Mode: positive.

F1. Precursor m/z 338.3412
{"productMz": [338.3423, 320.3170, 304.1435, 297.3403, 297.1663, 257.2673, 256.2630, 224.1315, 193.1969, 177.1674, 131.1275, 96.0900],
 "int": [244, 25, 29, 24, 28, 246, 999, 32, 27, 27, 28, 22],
 "assignment": ["C22H44NO+ (precursor)", "", "", "", "", "", "C16H34NO+ loss of C6H10", "", "", "", "", ""]}
C22H44NO+; most likely C22H43NO as [M+H]+. No structure assigned. (p = 0.93). tR 8.3 min.
Ranked candidates for C22H43NO [M+H]+: N-cyclohexylhexadecanamide, CCCCCCCCCCCCCCCC(=O)NC1CCCCC1 (0.34); something else (0.66)

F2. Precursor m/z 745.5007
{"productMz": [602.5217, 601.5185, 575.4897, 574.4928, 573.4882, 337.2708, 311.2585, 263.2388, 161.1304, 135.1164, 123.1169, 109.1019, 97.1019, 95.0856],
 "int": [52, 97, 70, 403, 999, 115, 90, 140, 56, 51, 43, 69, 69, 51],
 "assignment": ["", "C39H69O4+", "", "", "C37H65O4+", "", "C19H35O3+", "", "", "C10H15+", "C9H15+", "C8H13+", "C7H13+", "C7H11+"]}
C40H74O10P+; most likely C40H73O10P as [M+H]+. No structure assigned. Class: Glycerophospholipids. (p = 0.99). tR 8.3 min.

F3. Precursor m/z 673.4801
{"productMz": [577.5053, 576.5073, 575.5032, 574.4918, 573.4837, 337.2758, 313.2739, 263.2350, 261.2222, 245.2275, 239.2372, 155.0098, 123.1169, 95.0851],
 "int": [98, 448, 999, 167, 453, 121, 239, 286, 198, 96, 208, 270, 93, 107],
 "assignment": ["", "", "C37H67O4+ loss of H3PO4", "", "", "", "C19H37O3+", "", "C18H29O+", "", "C16H31O+", "C3H8O5P+", "C9H15+", "C7H11+"]}
C37H70O8P+; most likely C37H69O8P as [M+H]+. No structure assigned. Class: Glycerophospholipids. (p = 0.95). tR 8.5 min.

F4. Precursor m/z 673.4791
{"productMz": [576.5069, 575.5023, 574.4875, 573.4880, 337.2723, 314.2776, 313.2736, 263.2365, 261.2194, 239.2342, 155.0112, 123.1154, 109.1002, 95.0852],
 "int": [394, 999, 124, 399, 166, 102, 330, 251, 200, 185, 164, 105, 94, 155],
 "assignment": ["", "C37H67O4+ loss of H3PO4", "", "C37H65O4+ loss of H5O4P", "C21H37O3+", "", "C19H37O3+", "C18H31O+", "", "", "C3H8O5P+", "", "C8H13+", "C7H11+"]}
C37H70O8P+; most likely C37H69O8P as [M+H]+. No structure assigned. Class: Glycerophospholipids. (p = 0.94). tR 8.5 min.

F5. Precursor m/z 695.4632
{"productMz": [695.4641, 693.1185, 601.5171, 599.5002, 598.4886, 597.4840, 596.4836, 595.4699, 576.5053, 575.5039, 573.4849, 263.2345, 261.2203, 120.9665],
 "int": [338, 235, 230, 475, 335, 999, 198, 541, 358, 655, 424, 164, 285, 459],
 "assignment": ["C37H69NaO8P+ (precursor)", "", "", "C37H68NaO4+ loss of HO4P", "", "C37H66NaO4+ loss of H3PO4", "", "", "", "", "C35H66NaO4+", "C16H32NaO+", "C18H29O+", ""]}
C37H69NaO8P+; most likely C37H69O8P as [M+Na]+. No structure assigned. Class: Glycerophospholipids. (p = 0.94). tR 8.5 min.

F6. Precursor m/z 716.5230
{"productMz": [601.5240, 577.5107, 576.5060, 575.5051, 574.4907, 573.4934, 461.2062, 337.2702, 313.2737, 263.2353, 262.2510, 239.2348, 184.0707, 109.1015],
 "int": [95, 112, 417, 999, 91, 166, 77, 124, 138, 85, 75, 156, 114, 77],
 "assignment": ["", "", "", "C37H67O4+", "", "", "", "", "C19H37O3+", "", "", "", "", "C8H13+"]}
Composition C39H75NO8P+; not identified further. Class: Glycerophospholipids. (p = 1.00). tR 8.5 min.

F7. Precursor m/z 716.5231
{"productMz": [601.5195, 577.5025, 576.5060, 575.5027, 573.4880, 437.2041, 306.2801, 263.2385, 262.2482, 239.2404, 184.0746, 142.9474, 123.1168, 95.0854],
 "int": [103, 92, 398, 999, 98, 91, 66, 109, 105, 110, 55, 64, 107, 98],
 "assignment": ["", "", "", "C37H67O4+", "C37H65O4+", "", "C20H36NO+", "", "", "", "C12H10NO+", "", "C9H15+", "C7H11+"]}
Composition C39H75NO8P+; not identified further. Class: Glycerophospholipids. (p = 1.00). tR 8.5 min.

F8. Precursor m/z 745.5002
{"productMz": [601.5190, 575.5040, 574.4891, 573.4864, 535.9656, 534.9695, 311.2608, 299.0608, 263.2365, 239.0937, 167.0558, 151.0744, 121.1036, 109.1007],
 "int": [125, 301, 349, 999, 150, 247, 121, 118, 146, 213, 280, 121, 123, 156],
 "assignment": ["C39H69O4+", "C37H67O4+", "", "C37H65O4+", "", "", "", "", "C18H31O+", "", "C5H11O6+", "C9H11O2+", "", "C8H13+"]}
C40H74O10P+; most likely C40H73O10P as [M+H]+. No structure assigned. Class: Glycerophospholipids. (p = 0.95). tR 8.8 min.

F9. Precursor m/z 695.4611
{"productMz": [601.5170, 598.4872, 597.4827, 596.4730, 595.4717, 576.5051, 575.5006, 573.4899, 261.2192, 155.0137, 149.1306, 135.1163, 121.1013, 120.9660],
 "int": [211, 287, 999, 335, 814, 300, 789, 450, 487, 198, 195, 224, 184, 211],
 "assignment": ["", "", "C37H66NaO4+ loss of H3PO4", "", "", "", "C35H68NaO4+", "", "C16H30NaO+", "", "", "C10H15+", "C9H13+", ""]}
C37H69NaO8P+; most likely C37H69O8P as [M+Na]+. No structure assigned. Class: Glycerophospholipids. (p = 0.94). tR 9.2 min.

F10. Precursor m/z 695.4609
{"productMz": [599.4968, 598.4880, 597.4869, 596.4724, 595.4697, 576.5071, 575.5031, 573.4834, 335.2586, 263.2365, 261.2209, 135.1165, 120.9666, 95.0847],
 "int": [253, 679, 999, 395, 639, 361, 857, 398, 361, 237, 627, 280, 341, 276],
 "assignment": ["", "", "C37H66NaO4+ loss of H3PO4", "", "", "", "C35H68NaO4+", "C35H66NaO4+", "C21H35O3+", "C18H31O+", "C18H29O+", "C10H15+", "", "C7H11+"]}
C37H69NaO8P+; most likely C37H69O8P as [M+Na]+. No structure assigned. Class: Glycerophospholipids. (p = 0.94). tR 9.2 min.

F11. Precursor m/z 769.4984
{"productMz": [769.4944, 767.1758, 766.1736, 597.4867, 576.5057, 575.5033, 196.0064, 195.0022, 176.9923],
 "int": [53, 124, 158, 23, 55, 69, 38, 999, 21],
 "assignment": ["C40H75NaO10P+ (precursor)", "", "", "", "", "", "", "C3H9NaO6P+", ""]}
Ion formula probably C40H75NaO10P+. tR 11.6 min.

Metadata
Acquired on: maXis
Run type: blank
Method: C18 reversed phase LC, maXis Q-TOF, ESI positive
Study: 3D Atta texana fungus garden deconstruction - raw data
